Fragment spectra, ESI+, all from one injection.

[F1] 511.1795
Large (25-100%): 317.0861 [C13H17O9+] / 511.1779 [precursor] | Small (0-25%): 145.0486 [C6H9O4+] / 147.0436 [C9H7O2+] / 163.0412 / 216.0761 [C11H13NaO3+•] / 217.0833 [C11H14NaO3+] / 303.0506 / 318.0836 / 351.1248 [C12H24NaO10+] / 352.1261 / 377.0204 / 379.1364 [C17H24NaO8+] / 395.0260 / 440.1317 / 480.1663
Interpretation: Likely formula C22H32O12 ([M+Na]+, ion C22H32NaO12+). Likely class: Organooxygen compounds. (p = 0.98). Retention time: 3.5 min.

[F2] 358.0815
Large (25-100%): 147.0443 [C9H7O2+] / 177.0538 [C8H11F2S+] | Small (0-25%): 91.0549 / 117.0319 / 119.0487 [C8H7O+] / 143.0012 / 145.0283 / 148.0460 / 149.0584 / 161.0117 / 170.9971 / 178.0570 / 185.0128 / 189.0061 / 231.0191 [C9H6F3N2S+] / 239.0225 / 249.0275 [C12H4F3N2O+] / 257.0319
Interpretation: Level 4: C15H14F3N3O2S | [M+H]+. Retention time: 2.7 min.

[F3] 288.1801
Large (25-100%): 152.1429 [C10H18N+] / 182.1530 [C11H20NO+] / 228.1594 [C12H22NO3+ (C2H4O2 lost)] | Small (0-25%): 102.0554 [C4H8NO2+] / 109.1010 [C8H13+] / 120.0659 [C4H10NO3+] / 126.1265 / 127.1115 [C8H15O+] / 131.0023 / 138.1326 / 149.0123 / 153.1460 / 162.0777 / 167.0216 / 175.0144 / 176.0182 / 183.1575 / 229.1619
Interpretation: Likely formula C14H25NO5 ([M+H]+, ion C14H26NO5+). Likely class: Carboxylic acids and derivatives. (p = 0.99). Retention time: 4.8 min.

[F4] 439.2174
Large (25-100%): 109.1010 [C8H13+] / 127.1115 [C8H15O+] | Small (0-25%): 67.0556 / 71.0507 / 81.0709 / 83.0864 [C6H11+] / 85.0292 [C4H5O2+] / 85.0651 / 97.0288 [C5H5O2+] / 107.0866 / 109.0282 / 110.1044 / 115.0386 [C5H7O3+] / 127.0384 [C6H7O3+] / 128.1165 / 133.0491 [C5H9O4+] / 145.0489 [C6H9O4+] / 145.1216
Interpretation: Likely formula C19H34O11 ([M+H]+, ion C19H35O11+). Likely class: Fatty Acyls. (p = 0.73). Retention time: 2.9 min.

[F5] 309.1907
Large (25-100%): 69.0712 / 85.0284 [C4H5O2+] / 111.1170 [C8H15+] / 129.1276 [C8H17O+] | Small (0-25%): 83.0872 / 97.0286 [C5H5O2+] / 99.0454 / 112.1206 / 115.0387 [C5H7O3+] / 127.0382 [C6H7O3+] / 130.1302 / 131.0016 / 145.0495 [C6H9O4+] / 149.0116 / 167.0211 / 177.0067 / 193.0422 / 239.0403
Interpretation: Likely formula C14H28O7 ([M+H]+, ion C14H29O7+). (p = 0.98). Retention time: 3.2 min.

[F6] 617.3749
Large (25-100%): 111.1167 [C8H15+] / 129.1272 [C8H17O+] / 147.1378 [C8H19O2+] / 540.0056 | Small (0-25%): 69.0716 / 112.1198 / 130.1304 / 145.0503 / 331.1719 / 331.9522 / 351.9607 / 393.9700 / 413.9770 / 415.9723 / 455.9883 / 475.9943 / 477.9891 / 558.0173
Interpretation: Composition C28H57O14+; not identified further. Likely class: Fatty Acyls. (p = 0.95). Retention time: 3.3 min.
Structure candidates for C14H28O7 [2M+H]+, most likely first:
  CC(O)CCCC(C)(C)OC1OC(CO)C(O)C(O)C1O (in silico): 12%
  CC(O)CCCCC(C)OC1OC(CO)C(O)C(O)C1O (in silico): 3%
  CC(CCCC(C)(C)O)OC1OC(CO)C(O)C(O)C1O (in silico): 3%
  not listed: 82%

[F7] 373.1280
Large (25-100%): 133.1010 [C10H13+] / 137.0596 [C8H9O2+] / 137.0957 [C9H13O+] / 151.0391 [C8H7O3+] / 191.1423 | Small (0-25%): 107.0505 / 107.0855 [C8H11+] / 109.1022 / 121.1013 [C9H13+] / 131.0485 [C9H7O+] / 135.0791 / 138.0631 / 151.1120 [C10H15O+] / 177.0555 / 191.0689 / 209.1532 / 343.1153 / 373.1237 [precursor]
Interpretation: Likely formula C20H20O7 ([M+H]+, ion C20H21O7+). (p = 0.95). Retention time: 3.5 min.
Structure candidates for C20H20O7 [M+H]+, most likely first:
  COc1cc(C2OC(=O)C3C(c4ccc(O)c(OC)c4)OCC23)ccc1O: 10%
  COc1cc(C2OC(c3ccc(O)c(OC)c3)C3C(=O)OCC23)ccc1O: 6%
  COc1cc(CC2C(=O)OCC2C(=O)c2ccc(O)c(OC)c2)ccc1O: 6%
  not listed: 78%

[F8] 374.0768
Large (25-100%): 163.0386 | Small (0-25%): 117.0325 [C8H5O+] / 135.0436 [C8H7O2+] / 136.0462 / 145.0288 / 146.0299 / 162.9829 / 164.0419 / 179.0310 / 181.0501 / 189.0034 / 207.0162 / 213.0038 / 215.0529 / 231.0136 / 255.0183 / 273.0266 / 359.0719
Interpretation: Formula only (level 4): C15H14F3N3O3S, [M+H]+. Retention time: 2.0 min.

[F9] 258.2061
Large (25-100%): 86.0966 [C5H12N+] / 132.1020 [C6H14NO2+] / 149.0111 | Small (0-25%): 87.1009 / 98.9768 / 100.9907 / 109.1022 / 112.9915 / 118.9999 / 127.1115 [C8H15O+] / 131.0014 / 133.1018 [C10H13+] / 167.0239 / 184.9841
Interpretation: Likely formula C14H27NO3 ([M+H]+, ion C14H28NO3+). Likely class: Carboxylic acids and derivatives. (p = 0.99). Retention time: 5.6 min.
Structure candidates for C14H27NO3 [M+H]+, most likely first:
  Leu-C8:0, CCCCCCCC(=O)NC(CC(C)C)C(=O)O: 30%
  2-(octanoylamino)hexanoic acid, CCCCCCCC(=O)NC(CCCC)C(=O)O: 11%
  not listed: 59%

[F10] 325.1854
Large (25-100%): 109.1013 [C8H13+] / 127.1111 [C8H15O+] / 145.1221 [C8H17O2+] | Small (0-25%): 67.0567 / 71.0500 [C4H7O+] / 83.0868 / 85.0321 / 110.1059 / 116.9624 / 128.1165 / 145.0483 / 146.1260 / 149.0116 / 163.0027 / 163.1331 [C8H19O3+] / 164.9837 / 177.0032 / 206.9948
Interpretation: Likely formula C14H28O8 ([M+H]+, ion C14H29O8+). Likely class: Fatty Acyls. (p = 0.98). Retention time: 0.8 min.

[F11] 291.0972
Large (25-100%): 130.0649 [C9H8N+] / 132.0803 [C9H10N+] / 159.0914 [C10H11N2+] / 170.0595 [C11H8NO+] / 185.0706 [C11H9N2O+] / 188.0701 [C11H10NO2+] | Small (0-25%): 118.0648 [C8H8N+] / 142.0648 [C10H8N+] / 144.0803 [C10H10N+] / 146.0597 [C9H8NO+] / 157.0762 [C10H9N2+] / 158.0831 / 160.0939 / 184.0755 [C12H10NO+] / 186.0739 / 200.0706 [C12H10NO2+ (C2H5NO3 lost)] / 227.0810 [C13H11N2O2+ (CH2O2 + H2O lost)] / 245.0918 [C13H13N2O3+ (CH2O2 lost)]
Interpretation: Composition C14H15N2O5+; not identified further. Likely class: Carboxylic acids and derivatives. (p = 1.00). Retention time: 3.1 min.

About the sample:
Source given for the study: food metagenome
MS platform: maXis
Sample metadata: strain: apple variety Ribston Pippen; latitude and longitude as deposited: 33.07 N, 116.59 W; extract: methanol; time: day 6 of fermentation; material: supernatant from fermenting juice; method: C18 reverse phase, positive ESI, maXis Impact HD
Title: GFOP - Food - Plate1-26;28
